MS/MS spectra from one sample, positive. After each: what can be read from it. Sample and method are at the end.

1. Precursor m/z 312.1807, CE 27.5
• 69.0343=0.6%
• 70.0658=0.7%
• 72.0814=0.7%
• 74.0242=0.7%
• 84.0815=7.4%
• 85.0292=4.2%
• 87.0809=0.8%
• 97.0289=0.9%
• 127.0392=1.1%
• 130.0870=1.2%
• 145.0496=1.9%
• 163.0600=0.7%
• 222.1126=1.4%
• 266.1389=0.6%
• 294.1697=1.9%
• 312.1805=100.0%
Composition C16H26NO5+; not identified further.
Peak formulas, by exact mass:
  312.1805 C16H26NO5+ (precursor)
  294.1697 C16H24NO4+ (loss of H2O)
  266.1389 C14H20NO4+ (loss of C2H6O)
  222.1126 C12H16NO3+ (loss of C4H10O2)
  163.0600 C6H11O5+ (loss of C10H15N)
  145.0496 C6H9O4+ (loss of C10H17NO)
  130.0870 C6H12NO2+ (loss of C10H14O3)
  127.0392 C6H7O3+ (loss of C10H19NO2)
  97.0289 C5H5O2+
  87.0809 C5H11O+
  85.0292 C4H5O2+
  84.0815 C5H10N+
  74.0242 C2H4NO2+
  72.0814 C4H10N+
  70.0658 C4H8N+
  69.0343 C4H5O+

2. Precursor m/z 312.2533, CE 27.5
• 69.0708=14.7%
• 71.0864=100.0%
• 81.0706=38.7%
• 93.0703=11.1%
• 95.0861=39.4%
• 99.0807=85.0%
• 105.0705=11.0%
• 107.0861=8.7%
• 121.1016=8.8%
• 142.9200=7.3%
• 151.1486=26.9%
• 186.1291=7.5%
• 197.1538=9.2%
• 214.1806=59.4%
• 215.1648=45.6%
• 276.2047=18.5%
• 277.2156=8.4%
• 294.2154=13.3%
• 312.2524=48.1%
Composition C18H34NO3+; not identified further.
Peak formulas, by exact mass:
  312.2524 C18H34NO3+ (precursor)
  215.1648 C12H23O3+ (loss of C6H11N)
  214.1806 C12H24NO2+ (loss of C6H10O)
  197.1538 C12H21O2+ (loss of C6H13NO)
  151.1486 C11H19+ (loss of C7H15NO3)
  121.1016 C9H13+ (loss of C9H21NO3)
  107.0861 C8H11+
  105.0705 C8H9+
  99.0807 C6H11O+
  95.0861 C7H11+
  93.0703 C7H9+
  81.0706 C6H9+
  71.0864 C5H11+
  69.0708 C5H9+

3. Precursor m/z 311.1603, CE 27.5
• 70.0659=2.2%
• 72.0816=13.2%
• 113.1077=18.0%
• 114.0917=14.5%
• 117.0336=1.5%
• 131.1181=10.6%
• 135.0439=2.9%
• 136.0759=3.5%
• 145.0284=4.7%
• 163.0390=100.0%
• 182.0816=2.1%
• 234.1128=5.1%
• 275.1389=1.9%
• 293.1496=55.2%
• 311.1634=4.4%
Ion C15H23N2O5+, likely [M+H]+ of C15H22N2O5; structure open.
Peak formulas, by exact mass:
  311.1634 C15H23N2O5+ (precursor)
  293.1496 C15H21N2O4+ (loss of H2O)
  234.1128 C13H16NO3+ (loss of C2H7NO2)
  163.0390 C9H7O3+ (loss of C6H16N2O2)
  145.0284 C9H5O2+ (loss of C6H18N2O3)
  131.1181 C6H15N2O+ (loss of C9H8O4)
  114.0917 C6H12NO+ (loss of C9H11NO4)
  113.1077 C6H13N2+ (loss of C9H10O5)
  72.0816 C4H10N+
Chance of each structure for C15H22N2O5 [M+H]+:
  0.18 CC(O)(O)NCCCCNC(=O)C=Cc1ccc(O)c(O)c1 (in silico)
  0.82 none of these

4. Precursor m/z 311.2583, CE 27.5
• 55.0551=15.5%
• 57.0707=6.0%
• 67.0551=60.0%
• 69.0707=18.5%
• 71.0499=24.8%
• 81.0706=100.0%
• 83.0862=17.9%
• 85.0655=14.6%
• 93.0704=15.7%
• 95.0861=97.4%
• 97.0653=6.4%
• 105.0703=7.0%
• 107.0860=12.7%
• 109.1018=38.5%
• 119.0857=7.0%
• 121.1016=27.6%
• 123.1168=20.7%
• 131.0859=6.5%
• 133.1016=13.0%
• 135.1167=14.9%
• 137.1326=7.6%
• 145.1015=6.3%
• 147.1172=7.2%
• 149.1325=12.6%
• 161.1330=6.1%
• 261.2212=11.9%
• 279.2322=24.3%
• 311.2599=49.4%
Composition C19H35O3+; not identified further. Class: Fatty Acyls.
Peak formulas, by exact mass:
  311.2599 C19H35O3+ (precursor)
  279.2322 C18H31O2+ (loss of CH4O)
  261.2212 C18H29O+ (loss of CH6O2)
  161.1330 C12H17+ (loss of C7H18O3)
  149.1325 C11H17+ (loss of C8H18O3)
  147.1172 C11H15+ (loss of C8H20O3)
  145.1015 C11H13+ (loss of C8H22O3)
  137.1326 C10H17+ (loss of C9H18O3)
  135.1167 C10H15+ (loss of C9H20O3)
  133.1016 C10H13+ (loss of C9H22O3)
  131.0859 C10H11+ (loss of C9H24O3)
  123.1168 C9H15+ (loss of C10H20O3)
  121.1016 C9H13+ (loss of C10H22O3)
  119.0857 C9H11+ (loss of C10H24O3)
  109.1018 C8H13+
  107.0860 C8H11+
  105.0703 C8H9+
  97.0653 C6H9O+
  95.0861 C7H11+
  93.0704 C7H9+
  85.0655 C5H9O+
  83.0862 C6H11+
  81.0706 C6H9+
  71.0499 C4H7O+
  69.0707 C5H9+
  67.0551 C5H7+
  57.0707 C4H9+
  55.0551 C4H7+

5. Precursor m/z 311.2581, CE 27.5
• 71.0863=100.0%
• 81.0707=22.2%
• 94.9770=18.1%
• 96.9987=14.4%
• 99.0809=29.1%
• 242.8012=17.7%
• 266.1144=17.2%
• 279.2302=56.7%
Composition C19H35O3+; not identified further.
Peak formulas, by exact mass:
  99.0809 C6H11O+
  81.0707 C6H9+
  71.0863 C5H11+

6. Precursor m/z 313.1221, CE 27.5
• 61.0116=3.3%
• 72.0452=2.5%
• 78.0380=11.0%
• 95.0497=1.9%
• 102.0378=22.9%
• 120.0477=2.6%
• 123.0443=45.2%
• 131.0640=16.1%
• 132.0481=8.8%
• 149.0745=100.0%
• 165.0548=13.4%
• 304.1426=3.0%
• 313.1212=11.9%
Ion C14H21N2O4S+, likely [M+H]+ of C14H20N2O4S; structure open.
Peak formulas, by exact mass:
  313.1212 C14H21N2O4S+ (precursor)
  165.0548 C9H9O3+ (loss of C5H12N2OS)
  149.0745 C5H13N2OS+ (loss of C9H8O3)
  132.0481 C5H10NOS+ (loss of C9H11NO3)
  131.0640 C5H11N2S+ (loss of C9H10O4)
  123.0443 C7H7O2+ (loss of C7H14N2O2S)
  102.0378 C4H8NS+
  78.0380 C2H8NS+

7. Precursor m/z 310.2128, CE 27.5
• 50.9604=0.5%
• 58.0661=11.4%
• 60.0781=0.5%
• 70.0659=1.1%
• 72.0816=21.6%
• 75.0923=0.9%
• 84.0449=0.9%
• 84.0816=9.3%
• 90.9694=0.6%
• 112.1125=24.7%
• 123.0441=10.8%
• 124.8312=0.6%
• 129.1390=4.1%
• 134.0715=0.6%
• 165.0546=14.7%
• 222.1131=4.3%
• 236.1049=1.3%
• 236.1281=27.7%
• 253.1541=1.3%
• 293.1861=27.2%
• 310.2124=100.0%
Ion C16H28N3O3+, likely [M+H]+ of C16H27N3O3; structure open. Class: Phenols.
Peak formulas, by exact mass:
  310.2124 C16H28N3O3+ (precursor)
  293.1861 C16H25N2O3+ (loss of NH3)
  236.1281 C13H18NO3+ (loss of C3H10N2)
  222.1131 C12H16NO3+ (loss of C4H12N2)
  165.0546 C9H9O3+ (loss of C7H19N3)
  129.1390 C7H17N2+ (loss of C9H11NO3)
  123.0441 C7H7O2+ (loss of C9H21N3O)
  112.1125 C7H14N+ (loss of C9H14N2O3)
  84.0816 C5H10N+
  72.0816 C4H10N+
  58.0661 C3H8N+
Chance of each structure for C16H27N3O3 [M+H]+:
  0.44 NCCCNCCCCNC(=O)CCc1ccc(O)c(O)c1
  0.56 none of these

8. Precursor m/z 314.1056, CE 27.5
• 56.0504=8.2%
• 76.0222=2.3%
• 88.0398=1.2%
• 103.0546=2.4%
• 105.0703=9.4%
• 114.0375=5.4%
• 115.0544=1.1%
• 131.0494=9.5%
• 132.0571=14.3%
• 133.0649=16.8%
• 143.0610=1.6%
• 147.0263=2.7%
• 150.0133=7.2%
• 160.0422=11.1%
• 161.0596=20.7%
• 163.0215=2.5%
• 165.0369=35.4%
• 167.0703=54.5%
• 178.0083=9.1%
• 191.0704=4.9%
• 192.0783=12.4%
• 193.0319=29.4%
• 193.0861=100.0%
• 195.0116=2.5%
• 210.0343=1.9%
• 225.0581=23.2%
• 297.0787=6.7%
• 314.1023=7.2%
Ion C14H20NO5S+, likely [M+H]+ of C14H19NO5S; structure open. Class: Carboxylic acids and derivatives.
Peak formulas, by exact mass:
  297.0787 C14H17O5S+ (loss of NH3)
  225.0581 C11H13O3S+ (loss of C3H7NO2)
  193.0861 C11H13O3+ (loss of C3H7NO2S)
  193.0319 C10H9O2S+ (loss of C4H11NO3)
  192.0783 C11H12O3+•
  191.0704 C11H11O3+ (loss of C3H9NO2S)
  167.0703 C9H11O3+ (loss of C5H9NO2S)
  165.0369 C9H9OS+ (loss of C5H11NO4)
  161.0596 C10H9O2+ (loss of C4H11NO3S)
  160.0422 C6H10NO2S+ (loss of C8H10O3)
  133.0649 C9H9O+ (loss of C5H11NO4S)
  132.0571 C9H8O+•
  131.0494 C9H7O+ (loss of C5H13NO4S)
  114.0375 C5H8NS+
  105.0703 C8H9+
  56.0504 C3H6N+
Chance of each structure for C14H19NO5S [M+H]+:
  0.19 S-sinapyl-cysteine, COc1cc(C=CCSCC(N)C(=O)O)cc(OC)c1O
  0.12 COc1cc(C=CCNC(CS)C(=O)O)cc(OC)c1O
  0.69 none of these

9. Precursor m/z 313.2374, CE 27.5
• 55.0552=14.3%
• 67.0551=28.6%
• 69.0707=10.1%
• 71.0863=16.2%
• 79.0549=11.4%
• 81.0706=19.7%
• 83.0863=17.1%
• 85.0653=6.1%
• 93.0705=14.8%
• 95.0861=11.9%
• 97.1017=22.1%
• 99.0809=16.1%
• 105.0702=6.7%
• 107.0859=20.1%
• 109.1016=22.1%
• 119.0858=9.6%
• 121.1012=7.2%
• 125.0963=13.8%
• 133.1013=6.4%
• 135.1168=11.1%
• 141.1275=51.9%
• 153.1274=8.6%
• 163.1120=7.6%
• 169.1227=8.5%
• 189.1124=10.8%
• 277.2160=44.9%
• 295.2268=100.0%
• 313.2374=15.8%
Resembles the [M+H-H2O]+ spectrum of FA 18:1;O2 (m/z 297.2424); the precursor differs by +O. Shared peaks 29, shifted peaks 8. That gives C18H33O4+. Treat the relationship as a lead only.
Peak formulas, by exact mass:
  313.2374 C18H33O4+ (precursor)
  295.2268 C18H31O3+ (loss of H2O)
  277.2160 C18H29O2+ (loss of 2 H2O)
  189.1124 C9H17O4+ (loss of C9H16)
  169.1227 C10H17O2+ (loss of C8H16O2)
  163.1120 C11H15O+ (loss of C7H18O3)
  153.1274 C10H17O+ (loss of C8H16O3)
  135.1168 C10H15+ (loss of C8H18O4)
  133.1013 C10H13+ (loss of C8H20O4)
  125.0963 C8H13O+ (loss of C10H20O3)
  121.1012 C9H13+ (loss of C9H20O4)
  119.0858 C9H11+ (loss of C9H22O4)
  109.1016 C8H13+
  107.0859 C8H11+
  105.0702 C8H9+
  99.0809 C6H11O+
  97.1017 C7H13+
  95.0861 C7H11+
  93.0705 C7H9+
  85.0653 C5H9O+
  83.0863 C6H11+
  81.0706 C6H9+
  79.0549 C6H7+
  71.0863 C5H11+
  69.0707 C5H9+
  67.0551 C5H7+
  55.0552 C4H7+

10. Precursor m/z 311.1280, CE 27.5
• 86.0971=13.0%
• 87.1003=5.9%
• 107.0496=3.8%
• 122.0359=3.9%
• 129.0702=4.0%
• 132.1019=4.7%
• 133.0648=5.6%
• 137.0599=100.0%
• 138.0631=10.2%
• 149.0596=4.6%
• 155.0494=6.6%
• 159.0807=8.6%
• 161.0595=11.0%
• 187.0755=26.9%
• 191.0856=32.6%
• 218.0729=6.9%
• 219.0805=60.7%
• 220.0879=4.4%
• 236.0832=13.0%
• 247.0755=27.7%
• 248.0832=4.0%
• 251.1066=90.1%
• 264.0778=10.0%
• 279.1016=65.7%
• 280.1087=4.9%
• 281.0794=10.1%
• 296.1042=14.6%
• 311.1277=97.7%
Level 4: C19H19O4+.
Peak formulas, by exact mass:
  311.1277 C19H19O4+ (precursor)
  296.1042 C18H16O4+•
  279.1016 C18H15O3+ (loss of CH4O)
  264.0778 C17H12O3+•
  251.1066 C17H15O2+ (loss of C2H4O2)
  247.0755 C17H11O2+ (loss of C2H8O2)
  236.0832 C16H12O2+•
  219.0805 C16H11O+ (loss of C3H8O3)
  191.0856 C15H11+ (loss of C4H8O4)
  187.0755 C12H11O2+ (loss of C7H8O2)
  161.0595 C10H9O2+ (loss of C9H10O2)
  159.0807 C11H11O+ (loss of C8H8O3)
  155.0494 C11H7O+ (loss of C8H12O3)
  149.0596 C9H9O2+ (loss of C10H10O2)
  137.0599 C8H9O2+ (loss of C11H10O2)
  133.0648 C9H9O+ (loss of C10H10O3)
  129.0702 C10H9+ (loss of C9H10O4)

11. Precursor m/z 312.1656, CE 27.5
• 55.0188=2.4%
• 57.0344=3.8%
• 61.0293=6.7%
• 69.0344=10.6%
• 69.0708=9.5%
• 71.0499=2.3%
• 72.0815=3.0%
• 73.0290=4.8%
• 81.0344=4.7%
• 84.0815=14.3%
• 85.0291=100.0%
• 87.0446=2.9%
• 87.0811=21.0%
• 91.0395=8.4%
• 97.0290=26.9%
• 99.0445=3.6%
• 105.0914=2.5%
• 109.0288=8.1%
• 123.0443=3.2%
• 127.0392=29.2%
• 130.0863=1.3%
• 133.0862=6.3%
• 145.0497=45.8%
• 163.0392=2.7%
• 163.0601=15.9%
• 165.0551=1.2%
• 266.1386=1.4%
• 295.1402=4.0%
Ion C12H26NO8+, likely [M+NH4]+ of C12H22O8; structure open.
Peak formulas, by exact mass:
  295.1402 C12H23O8+ (loss of NH3)
  163.0601 C6H11O5+ (loss of C6H15NO3)
  145.0497 C6H9O4+ (loss of C6H17NO4)
  133.0862 C6H13O3+ (loss of C6H13NO5)
  127.0392 C6H7O3+ (loss of C6H19NO5)
  109.0288 C6H5O2+
  97.0290 C5H5O2+
  91.0395 C3H7O3+
  87.0811 C5H11O+
  85.0291 C4H5O2+
  81.0344 C5H5O+
  73.0290 C3H5O2+
  69.0708 C5H9+
  69.0344 C4H5O+
  61.0293 C2H5O2+

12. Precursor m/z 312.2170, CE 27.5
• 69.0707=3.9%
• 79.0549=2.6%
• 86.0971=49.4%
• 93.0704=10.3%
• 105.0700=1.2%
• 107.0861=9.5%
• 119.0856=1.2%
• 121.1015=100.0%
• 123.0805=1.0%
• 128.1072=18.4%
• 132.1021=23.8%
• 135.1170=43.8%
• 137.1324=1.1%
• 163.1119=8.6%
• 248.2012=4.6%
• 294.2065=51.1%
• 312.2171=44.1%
Composition C17H30NO4+; not identified further. Class: Carboxylic acids and derivatives.
Peak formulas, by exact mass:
  312.2171 C17H30NO4+ (precursor)
  294.2065 C17H28NO3+ (loss of H2O)
  248.2012 C16H26NO+ (loss of CH2O2 + H2O)
  163.1119 C11H15O+ (loss of C6H15NO3)
  135.1170 C10H15+ (loss of C7H15NO4)
  132.1021 C6H14NO2+ (loss of C11H16O2)
  128.1072 C7H14NO+ (loss of C10H16O3)
  121.1015 C9H13+ (loss of C8H17NO4)
  107.0861 C8H11+
  93.0704 C7H9+
  86.0971 C5H12N+

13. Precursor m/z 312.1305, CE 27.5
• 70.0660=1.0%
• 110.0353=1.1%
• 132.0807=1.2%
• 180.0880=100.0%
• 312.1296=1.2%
Ion C12H18N5O5+, likely [M+H]+ of C12H17N5O5; structure open. Class: Purine nucleosides.
Peak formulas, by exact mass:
  312.1296 C12H18N5O5+ (precursor)
  180.0880 C7H10N5O+ (loss of C5H8O4)
Chance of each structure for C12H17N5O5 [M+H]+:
  0.30 N2,N2-Dimethylguanosine, CN(C)c1nc2c(ncn2C2OC(CO)C(O)C2O)c(=O)[nH]1
  0.04 COC1OC(n2cnc3c(=O)[nH]c(N(C)C)nc32)C(O)C1O
  0.66 none of these

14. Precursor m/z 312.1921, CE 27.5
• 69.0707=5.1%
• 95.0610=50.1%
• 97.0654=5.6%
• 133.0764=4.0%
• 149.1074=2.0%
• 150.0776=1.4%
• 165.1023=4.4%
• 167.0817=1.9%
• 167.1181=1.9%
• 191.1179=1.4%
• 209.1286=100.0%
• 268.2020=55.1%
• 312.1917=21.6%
Level 4: C15H25N3O4 | [M+H]+.
Peak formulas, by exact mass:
  312.1917 C15H26N3O4+ (precursor)
  268.2020 C14H26N3O2+ (loss of CO2)
  209.1286 C11H17N2O2+ (loss of C4H9NO2)
  165.1023 C9H13N2O+ (loss of C6H13NO3)
  133.0764 C8H9N2+ (loss of C7H17NO4)
  95.0610 C5H7N2+
  69.0707 C5H9+

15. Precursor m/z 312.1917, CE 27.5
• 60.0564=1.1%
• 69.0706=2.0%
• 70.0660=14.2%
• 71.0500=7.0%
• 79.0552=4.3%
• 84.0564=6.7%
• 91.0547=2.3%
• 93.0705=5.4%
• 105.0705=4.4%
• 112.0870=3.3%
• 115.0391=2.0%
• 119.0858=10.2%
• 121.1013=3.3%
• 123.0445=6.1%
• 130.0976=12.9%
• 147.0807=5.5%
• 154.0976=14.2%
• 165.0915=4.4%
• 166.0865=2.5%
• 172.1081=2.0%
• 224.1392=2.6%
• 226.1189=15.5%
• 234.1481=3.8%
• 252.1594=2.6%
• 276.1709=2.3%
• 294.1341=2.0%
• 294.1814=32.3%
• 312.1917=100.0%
Ion formula probably C15H26N3O4+.
Peak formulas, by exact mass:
  312.1917 C15H26N3O4+ (precursor)
  294.1814 C15H24N3O3+ (loss of H2O)
  276.1709 C15H22N3O2+ (loss of 2 H2O)
  252.1594 C14H22NO3+ (loss of CH4N2O)
  226.1189 C10H16N3O3+ (loss of C5H10O)
  224.1392 C11H18N3O2+ (loss of C4H8O2)
  172.1081 C7H14N3O2+ (loss of C8H12O2)
  166.0865 C9H12NO2+ (loss of C6H14N2O2)
  165.0915 C10H13O2+ (loss of C5H13N3O2)
  154.0976 C7H12N3O+ (loss of C8H14O3)
  147.0807 C10H11O+ (loss of C5H15N3O3)
  130.0976 C5H12N3O+ (loss of C10H14O3)
  123.0445 C7H7O2+ (loss of C8H19N3O2)
  121.1013 C9H13+ (loss of C6H13N3O4)
  119.0858 C9H11+ (loss of C6H15N3O4)
  115.0391 C5H7O3+ (loss of C10H19N3O)
  112.0870 C5H10N3+
  105.0705 C8H9+
  93.0705 C7H9+
  91.0547 C7H7+
  84.0564 C3H6N3+
  79.0552 C6H7+
  71.0500 C4H7O+
  70.0660 C4H8N+
  69.0706 C5H9+
Chance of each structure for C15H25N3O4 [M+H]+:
  0.19 CC(C)=CC1CC(C(=O)O)C2CN(CC(O)CCO)C(=N)N12
  0.81 none of these

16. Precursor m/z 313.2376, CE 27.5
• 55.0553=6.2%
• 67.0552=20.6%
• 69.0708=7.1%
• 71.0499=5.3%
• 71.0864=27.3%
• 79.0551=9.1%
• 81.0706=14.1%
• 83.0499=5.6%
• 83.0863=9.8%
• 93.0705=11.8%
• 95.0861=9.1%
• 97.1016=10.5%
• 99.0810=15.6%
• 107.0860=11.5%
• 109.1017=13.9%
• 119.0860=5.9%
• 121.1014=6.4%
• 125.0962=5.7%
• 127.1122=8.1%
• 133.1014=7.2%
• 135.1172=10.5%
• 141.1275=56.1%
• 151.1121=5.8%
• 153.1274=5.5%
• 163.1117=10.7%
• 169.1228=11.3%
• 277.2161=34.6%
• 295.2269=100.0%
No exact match. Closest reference: FA 18:2;O ([M+H]+ 297.2424), shifted by +15.9949 (+O). 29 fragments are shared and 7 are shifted. Likely C18H32O4, observed as [M+H]+. The link is tentative.
Peak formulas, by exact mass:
  295.2269 C18H31O3+ (loss of H2O)
  277.2161 C18H29O2+ (loss of 2 H2O)
  169.1228 C10H17O2+ (loss of C8H16O2)
  163.1117 C11H15O+ (loss of C7H18O3)
  153.1274 C10H17O+ (loss of C8H16O3)
  151.1121 C10H15O+ (loss of C8H18O3)
  135.1172 C10H15+ (loss of C8H18O4)
  133.1014 C10H13+ (loss of C8H20O4)
  127.1122 C8H15O+ (loss of C10H18O3)
  125.0962 C8H13O+ (loss of C10H20O3)
  121.1014 C9H13+ (loss of C9H20O4)
  119.0860 C9H11+ (loss of C9H22O4)
  109.1017 C8H13+
  107.0860 C8H11+
  99.0810 C6H11O+
  97.1016 C7H13+
  95.0861 C7H11+
  93.0705 C7H9+
  83.0863 C6H11+
  83.0499 C5H7O+
  81.0706 C6H9+
  79.0551 C6H7+
  71.0864 C5H11+
  71.0499 C4H7O+
  69.0708 C5H9+
  67.0552 C5H7+
  55.0553 C4H7+

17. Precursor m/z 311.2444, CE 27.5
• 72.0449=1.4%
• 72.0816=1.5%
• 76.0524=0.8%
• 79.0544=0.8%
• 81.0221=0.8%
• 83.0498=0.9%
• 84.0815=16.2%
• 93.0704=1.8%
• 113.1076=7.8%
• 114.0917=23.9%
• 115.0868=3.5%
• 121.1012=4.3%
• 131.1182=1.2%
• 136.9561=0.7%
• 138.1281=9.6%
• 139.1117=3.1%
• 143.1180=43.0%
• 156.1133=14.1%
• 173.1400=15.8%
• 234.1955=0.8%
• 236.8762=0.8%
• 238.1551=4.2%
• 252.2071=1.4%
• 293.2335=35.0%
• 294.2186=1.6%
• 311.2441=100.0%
Composition C16H31N4O2+; not identified further.
Peak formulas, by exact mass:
  311.2441 C16H31N4O2+ (precursor)
  293.2335 C16H29N4O+ (loss of H2O)
  238.1551 C12H20N3O2+ (loss of C4H11N)
  173.1400 C7H17N4O+ (loss of C9H14O)
  156.1133 C7H14N3O+ (loss of C9H17NO)
  143.1180 C7H15N2O+ (loss of C9H16N2O)
  139.1117 C9H15O+ (loss of C7H16N4O)
  138.1281 C9H16N+ (loss of C7H15N3O2)
  121.1012 C9H13+ (loss of C7H18N4O2)
  115.0868 C5H11N2O+ (loss of C11H20N2O)
  114.0917 C6H12NO+ (loss of C10H19N3O)
  113.1076 C6H13N2+ (loss of C10H18N2O2)
  93.0704 C7H9+
  84.0815 C5H10N+

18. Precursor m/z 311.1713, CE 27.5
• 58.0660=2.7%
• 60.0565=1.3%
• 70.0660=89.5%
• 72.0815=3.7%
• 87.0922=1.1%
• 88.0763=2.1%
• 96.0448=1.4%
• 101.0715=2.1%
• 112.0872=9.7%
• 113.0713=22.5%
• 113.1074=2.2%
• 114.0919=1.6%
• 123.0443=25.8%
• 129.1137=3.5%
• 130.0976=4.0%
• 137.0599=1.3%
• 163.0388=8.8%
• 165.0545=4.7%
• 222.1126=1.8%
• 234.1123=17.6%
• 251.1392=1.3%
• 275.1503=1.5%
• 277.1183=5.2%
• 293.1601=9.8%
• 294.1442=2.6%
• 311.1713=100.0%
Composition C14H23N4O4+; not identified further.
Peak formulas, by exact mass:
  311.1713 C14H23N4O4+ (precursor)
  234.1123 C13H16NO3+ (loss of CH7N3O)
  165.0545 C9H9O3+ (loss of C5H14N4O)
  163.0388 C9H7O3+ (loss of C5H16N4O)
  130.0976 C5H12N3O+ (loss of C9H11NO3)
  123.0443 C7H7O2+ (loss of C7H16N4O2)
  113.0713 C5H9N2O+ (loss of C9H14N2O3)
  112.0872 C5H10N3+ (loss of C9H13NO4)
  72.0815 C4H10N+
  70.0660 C4H8N+

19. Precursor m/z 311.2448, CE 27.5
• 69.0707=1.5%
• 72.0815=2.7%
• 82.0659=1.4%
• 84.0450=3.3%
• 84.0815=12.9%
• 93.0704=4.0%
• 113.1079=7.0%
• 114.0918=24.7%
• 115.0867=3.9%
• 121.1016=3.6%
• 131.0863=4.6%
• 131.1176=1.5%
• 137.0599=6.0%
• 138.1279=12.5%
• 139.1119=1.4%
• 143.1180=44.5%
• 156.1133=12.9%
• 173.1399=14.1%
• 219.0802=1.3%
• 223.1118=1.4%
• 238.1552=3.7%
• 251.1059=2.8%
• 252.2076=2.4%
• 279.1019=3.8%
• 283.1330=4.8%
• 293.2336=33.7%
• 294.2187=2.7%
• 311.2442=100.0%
Composition C16H31N4O2+; not identified further.
Peak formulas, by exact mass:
  311.2442 C16H31N4O2+ (precursor)
  294.2187 C16H28N3O2+ (loss of NH3)
  293.2336 C16H29N4O+ (loss of H2O)
  252.2076 C14H26N3O+ (loss of C2H5NO)
  238.1552 C12H20N3O2+ (loss of C4H11N)
  173.1399 C7H17N4O+ (loss of C9H14O)
  156.1133 C7H14N3O+ (loss of C9H17NO)
  143.1180 C7H15N2O+ (loss of C9H16N2O)
  138.1279 C9H16N+ (loss of C7H15N3O2)
  137.0599 C8H9O2+ (loss of C8H22N4)
  131.0863 C10H11+ (loss of C6H20N4O2)
  121.1016 C9H13+ (loss of C7H18N4O2)
  115.0867 C5H11N2O+ (loss of C11H20N2O)
  114.0918 C6H12NO+ (loss of C10H19N3O)
  113.1079 C6H13N2+ (loss of C10H18N2O2)
  93.0704 C7H9+
  84.0815 C5H10N+
  84.0450 C4H6NO+
  72.0815 C4H10N+

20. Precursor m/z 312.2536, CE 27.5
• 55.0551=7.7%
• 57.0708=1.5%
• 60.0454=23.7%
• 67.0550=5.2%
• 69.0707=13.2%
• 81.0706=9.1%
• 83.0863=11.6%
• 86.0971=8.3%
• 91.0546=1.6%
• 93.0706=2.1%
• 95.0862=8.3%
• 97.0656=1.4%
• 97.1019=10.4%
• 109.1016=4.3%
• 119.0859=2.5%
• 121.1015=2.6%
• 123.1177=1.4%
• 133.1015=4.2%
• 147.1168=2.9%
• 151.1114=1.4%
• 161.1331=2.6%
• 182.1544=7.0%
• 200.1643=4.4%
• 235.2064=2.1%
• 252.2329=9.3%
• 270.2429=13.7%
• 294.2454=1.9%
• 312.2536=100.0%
Composition C18H34NO3+; not identified further.
Peak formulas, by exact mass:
  312.2536 C18H34NO3+ (precursor)
  270.2429 C16H32NO2+ (loss of C2H2O)
  252.2329 C16H30NO+ (loss of C2H4O2)
  235.2064 C16H27O+ (loss of C2H7NO2)
  200.1643 C11H22NO2+ (loss of C7H12O)
  182.1544 C11H20NO+ (loss of C7H14O2)
  161.1331 C12H17+ (loss of C6H17NO3)
  151.1114 C10H15O+ (loss of C8H19NO2)
  147.1168 C11H15+ (loss of C7H19NO3)
  133.1015 C10H13+ (loss of C8H21NO3)
  123.1177 C9H15+ (loss of C9H19NO3)
  121.1015 C9H13+ (loss of C9H21NO3)
  119.0859 C9H11+ (loss of C9H23NO3)
  109.1016 C8H13+
  97.1019 C7H13+
  97.0656 C6H9O+
  95.0862 C7H11+
  93.0706 C7H9+
  91.0546 C7H7+
  86.0971 C5H12N+
  83.0863 C6H11+
  81.0706 C6H9+
  69.0707 C5H9+
  67.0550 C5H7+
  60.0454 C2H6NO+
  57.0708 C4H9+
  55.0551 C4H7+

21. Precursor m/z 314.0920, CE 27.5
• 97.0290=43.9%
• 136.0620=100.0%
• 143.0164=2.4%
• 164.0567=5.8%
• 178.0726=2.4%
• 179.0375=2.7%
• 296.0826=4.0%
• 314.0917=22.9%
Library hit: 5'-Deoxy-5'-(methylsulfinyl)adenosine; C11H15N5O4S; [M+H]+; CS(=O)CC1OC(n2cnc3c(N)ncnc32)C(O)C1O. Isomers are not excluded. Belongs to Nucleosides, nucleotides, and analogues / 5'-deoxyribonucleosides.
Peak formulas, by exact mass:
  314.0917 C11H16N5O4S+ (precursor)
  178.0726 C7H8N5O+ (loss of C4H8O3S)
  164.0567 C6H6N5O+ (loss of C5H10O3S)
  143.0164 C6H7O2S+ (loss of C5H9N5O2)
  136.0620 C5H6N5+ protonated adenine
  97.0290 C5H5O2+

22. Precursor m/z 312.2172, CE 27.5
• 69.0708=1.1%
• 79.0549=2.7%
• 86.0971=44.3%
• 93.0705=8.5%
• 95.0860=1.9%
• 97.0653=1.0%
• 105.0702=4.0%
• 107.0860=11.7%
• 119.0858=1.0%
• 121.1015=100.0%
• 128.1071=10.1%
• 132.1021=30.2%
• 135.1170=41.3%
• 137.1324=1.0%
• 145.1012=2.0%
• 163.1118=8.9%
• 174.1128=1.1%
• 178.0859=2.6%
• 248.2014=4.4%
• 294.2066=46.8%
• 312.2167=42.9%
Composition C17H30NO4+; not identified further. Class: Carboxylic acids and derivatives.
Peak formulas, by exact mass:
  312.2167 C17H30NO4+ (precursor)
  294.2066 C17H28NO3+ (loss of H2O)
  248.2014 C16H26NO+ (loss of CH2O2 + H2O)
  163.1118 C11H15O+ (loss of C6H15NO3)
  135.1170 C10H15+ (loss of C7H15NO4)
  132.1021 C6H14NO2+ (loss of C11H16O2)
  128.1071 C7H14NO+ (loss of C10H16O3)
  121.1015 C9H13+ (loss of C8H17NO4)
  107.0860 C8H11+
  105.0702 C8H9+
  93.0705 C7H9+
  86.0971 C5H12N+

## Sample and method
Organism listed for the study: Selaginella moellendorffii
Instrument: Q Exactive
Title: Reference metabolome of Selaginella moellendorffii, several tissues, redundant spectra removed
